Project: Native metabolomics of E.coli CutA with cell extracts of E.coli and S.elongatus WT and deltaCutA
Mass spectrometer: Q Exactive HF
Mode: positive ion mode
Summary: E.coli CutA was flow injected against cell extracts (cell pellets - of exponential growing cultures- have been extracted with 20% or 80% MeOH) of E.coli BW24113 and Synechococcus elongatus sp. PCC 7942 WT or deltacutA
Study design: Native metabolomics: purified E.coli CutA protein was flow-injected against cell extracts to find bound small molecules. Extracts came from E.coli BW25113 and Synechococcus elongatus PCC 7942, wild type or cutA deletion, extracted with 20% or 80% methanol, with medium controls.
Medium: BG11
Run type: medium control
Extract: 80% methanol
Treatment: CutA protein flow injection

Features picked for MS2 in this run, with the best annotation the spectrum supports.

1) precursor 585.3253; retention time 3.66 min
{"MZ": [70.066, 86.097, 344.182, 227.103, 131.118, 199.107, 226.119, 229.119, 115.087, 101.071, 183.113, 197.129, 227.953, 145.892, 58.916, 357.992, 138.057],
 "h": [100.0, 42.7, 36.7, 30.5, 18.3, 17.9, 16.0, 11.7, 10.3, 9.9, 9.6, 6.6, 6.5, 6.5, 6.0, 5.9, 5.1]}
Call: Ion C26H45N6O9+, likely [M+H]+ of C26H44N6O9; structure open. Class: Carboxylic acids and derivatives.
Candidates for C26H44N6O9 [M+H]+, with the chance of each: CC(C)CC(N)C(=O)NC(CCC(N)=O)C(=O)N1CCCC1C(=O)NC(CCC(=O)O)C(=O)NC(C(=O)O)C(C)C (in silico) (10%); not listed (90%)
Assigned peaks: m/z 344.182 C13H24N6O5+•; m/z 229.119 C10H17N2O4+; m/z 227.103 C10H15N2O4+; m/z 226.119 C10H16N3O3+; m/z 199.107 C7H13N5O2+•; m/z 197.129 C10H17N2O2+; m/z 183.113 C9H15N2O2+; m/z 131.118 C6H15N2O+; m/z 115.087 C5H11N2O+; m/z 101.071 C4H9N2O+; m/z 86.097 C5H12N+; m/z 70.066 C4H8N+

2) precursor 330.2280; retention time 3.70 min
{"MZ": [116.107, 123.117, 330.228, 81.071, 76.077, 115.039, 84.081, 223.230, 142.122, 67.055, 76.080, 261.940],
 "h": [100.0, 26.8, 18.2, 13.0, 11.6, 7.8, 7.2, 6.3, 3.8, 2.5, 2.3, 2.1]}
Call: Ion C17H32NO5+, likely [M+H]+ of C17H31NO5; structure open. Class: Fatty Acyls.
Candidates for C17H31NO5 [M+H]+, with the chance of each: COCCN1C(C)(C)CC(OC(=O)CCCC(=O)O)CC1(C)C (in silico) (9%); COCCN1C(C)(C)CC(OC(=O)CCC(=O)OC)CC1(C)C (in silico) (6%); not listed (85%)
Assigned peaks: m/z 330.228 C17H32NO5+ (precursor); m/z 123.117 C9H15+; m/z 116.107 C6H14NO+; m/z 115.039 C5H7O3+; m/z 84.081 C5H10N+; m/z 81.071 C6H9+; m/z 76.077 C3H10NO+

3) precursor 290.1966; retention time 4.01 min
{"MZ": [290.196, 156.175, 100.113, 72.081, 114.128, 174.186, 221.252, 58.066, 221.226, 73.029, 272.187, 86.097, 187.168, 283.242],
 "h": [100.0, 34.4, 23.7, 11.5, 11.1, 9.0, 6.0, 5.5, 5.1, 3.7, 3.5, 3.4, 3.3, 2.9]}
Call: Ion C14H28NO5+, likely [M+H]+ of C14H27NO5; structure open.
Assigned peaks: m/z 290.196 C14H28NO5+ (precursor); m/z 272.187 C14H26NO4+ loss of H2O; m/z 174.186 C10H24NO+; m/z 156.175 C10H22N+; m/z 114.128 C7H16N+; m/z 100.113 C6H14N+; m/z 86.097 C5H12N+; m/z 73.029 C3H5O2+; m/z 72.081 C4H10N+; m/z 58.066 C3H8N+

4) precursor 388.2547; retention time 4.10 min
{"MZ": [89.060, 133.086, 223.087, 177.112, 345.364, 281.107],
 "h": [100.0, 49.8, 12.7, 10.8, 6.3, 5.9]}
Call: [M+NH4]+ of C16H34O9: Octaethylene glycol, OCCOCCOCCOCCOCCOCCOCCOCCO. Class: Organooxygen compounds.
Candidates for C16H34O9 [M+NH4]+, with the chance of each: Octaethylene glycol, OCCOCCOCCOCCOCCOCCOCCOCCO (90%); not listed (10%)
Assigned peaks: m/z 177.112 C8H17O4+; m/z 133.086 C6H13O3+; m/z 89.060 C4H9O2+

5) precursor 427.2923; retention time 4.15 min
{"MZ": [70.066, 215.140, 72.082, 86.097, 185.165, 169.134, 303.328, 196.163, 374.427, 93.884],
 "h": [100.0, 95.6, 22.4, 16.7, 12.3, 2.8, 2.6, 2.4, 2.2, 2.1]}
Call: Ion C21H39N4O5+, likely [M+H]+ of C21H38N4O5; structure open. Class: Polypeptides.
Candidates for C21H38N4O5 [M+H]+, with the chance of each: CC(C)CC(NC(=O)C(N)C(C)C)C(=O)N1CCCC1C(=O)NC(C(=O)O)C(C)C (15%); CCC(C)C(NC(=O)C(N)C(C)C)C(=O)N1CCCC1C(=O)NC(C(=O)O)C(C)C (in silico) (7%); not listed (78%)
Assigned peaks: m/z 215.140 C10H19N2O3+; m/z 185.165 C10H21N2O+; m/z 86.097 C5H12N+; m/z 72.082 C4H10N+; m/z 70.066 C4H8N+

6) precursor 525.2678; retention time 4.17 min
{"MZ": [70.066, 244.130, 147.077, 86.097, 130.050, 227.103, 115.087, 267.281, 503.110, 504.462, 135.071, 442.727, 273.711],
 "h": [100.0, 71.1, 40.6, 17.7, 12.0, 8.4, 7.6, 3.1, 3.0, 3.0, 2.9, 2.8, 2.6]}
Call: Composition C23H37N6O8+; not identified further. Class: Polypeptides.
Assigned peaks: m/z 244.130 C10H18N3O4+; m/z 227.103 C10H15N2O4+; m/z 147.077 C5H11N2O3+; m/z 130.050 C5H8NO3+; m/z 115.087 C5H11N2O+; m/z 86.097 C5H12N+; m/z 70.066 C4H8N+

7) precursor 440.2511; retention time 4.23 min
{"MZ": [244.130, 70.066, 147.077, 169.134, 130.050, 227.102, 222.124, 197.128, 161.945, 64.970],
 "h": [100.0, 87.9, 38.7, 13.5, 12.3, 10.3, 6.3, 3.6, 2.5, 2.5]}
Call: Ion C20H34N5O6+, likely [M+H]+ of C20H33N5O6; structure open. Class: Polypeptides.
Candidates for C20H33N5O6 [M+H]+, with the chance of each: CC(C)C(NC(=O)C1CCCN1)C(=O)N1CCCC1C(=O)NC(CCC(N)=O)C(=O)O (in silico) (22%); not listed (78%)
Assigned peaks: m/z 244.130 C10H18N3O4+; m/z 227.102 C8H13N5O3+•; m/z 222.124 C11H16N3O2+; m/z 169.134 C9H17N2O+; m/z 147.077 C5H11N2O3+; m/z 130.050 C5H8NO3+; m/z 70.066 C4H8N+

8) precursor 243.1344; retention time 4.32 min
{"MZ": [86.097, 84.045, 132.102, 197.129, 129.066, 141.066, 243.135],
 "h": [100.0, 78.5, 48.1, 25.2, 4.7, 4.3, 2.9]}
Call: Composition C11H19N2O4+; not identified further. Class: Carboxylic acids and derivatives.
Assigned peaks: m/z 243.135 C11H19N2O4+ (precursor); m/z 197.129 C10H17N2O2+ loss of CH2O2; m/z 141.066 C6H9N2O2+; m/z 132.102 C6H14NO2+; m/z 129.066 C5H9N2O2+; m/z 86.097 C5H12N+; m/z 84.045 C4H6NO+

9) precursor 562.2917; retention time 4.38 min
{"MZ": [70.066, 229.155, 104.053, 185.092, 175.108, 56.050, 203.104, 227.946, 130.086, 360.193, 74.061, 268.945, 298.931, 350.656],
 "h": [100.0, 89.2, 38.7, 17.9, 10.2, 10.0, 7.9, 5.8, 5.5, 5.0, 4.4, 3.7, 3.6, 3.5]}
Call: Ion C24H44N5O8S+, likely [M+H]+ of C24H43N5O8S; structure open.
Candidates for C24H43N5O8S [M+H]+, with the chance of each: CSCCC(NC(=O)C(NC(=O)C(N)C(C)O)C(C)O)C(=O)N1CCCC1C(=O)NC(CC(C)C)C(=O)O (in silico) (7%); CCC(C)C(NC(=O)C1CCCN1C(=O)C(CCSC)NC(=O)C(NC(=O)C(N)C(C)O)C(C)O)C(=O)O (in silico) (5%); not listed (88%)
Assigned peaks: m/z 360.193 C11H30N5O6S+; m/z 229.155 C11H21N2O3+; m/z 203.104 C8H15N2O4+; m/z 185.092 C8H13N2O3+; m/z 175.108 C7H15N2O3+; m/z 130.086 C6H12NO2+; m/z 104.053 C4H10NS+; m/z 74.061 C3H8NO+; m/z 70.066 C4H8N+; m/z 56.050 C3H6N+

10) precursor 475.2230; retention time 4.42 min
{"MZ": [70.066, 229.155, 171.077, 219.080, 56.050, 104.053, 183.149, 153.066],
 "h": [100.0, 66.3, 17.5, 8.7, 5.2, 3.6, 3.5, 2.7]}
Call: Composition C20H35N4O7S+; not identified further.
Assigned peaks: m/z 229.155 C11H21N2O3+; m/z 219.080 C8H15N2O3S+; m/z 171.077 C7H11N2O3+; m/z 70.066 C4H8N+; m/z 56.050 C3H6N+

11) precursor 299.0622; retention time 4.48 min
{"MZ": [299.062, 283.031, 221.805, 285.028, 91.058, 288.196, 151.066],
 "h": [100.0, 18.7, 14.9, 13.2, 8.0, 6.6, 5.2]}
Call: Not annotated.

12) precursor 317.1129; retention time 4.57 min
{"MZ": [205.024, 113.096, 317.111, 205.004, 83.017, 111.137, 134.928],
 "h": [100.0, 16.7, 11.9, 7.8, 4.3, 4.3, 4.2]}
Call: Not annotated.
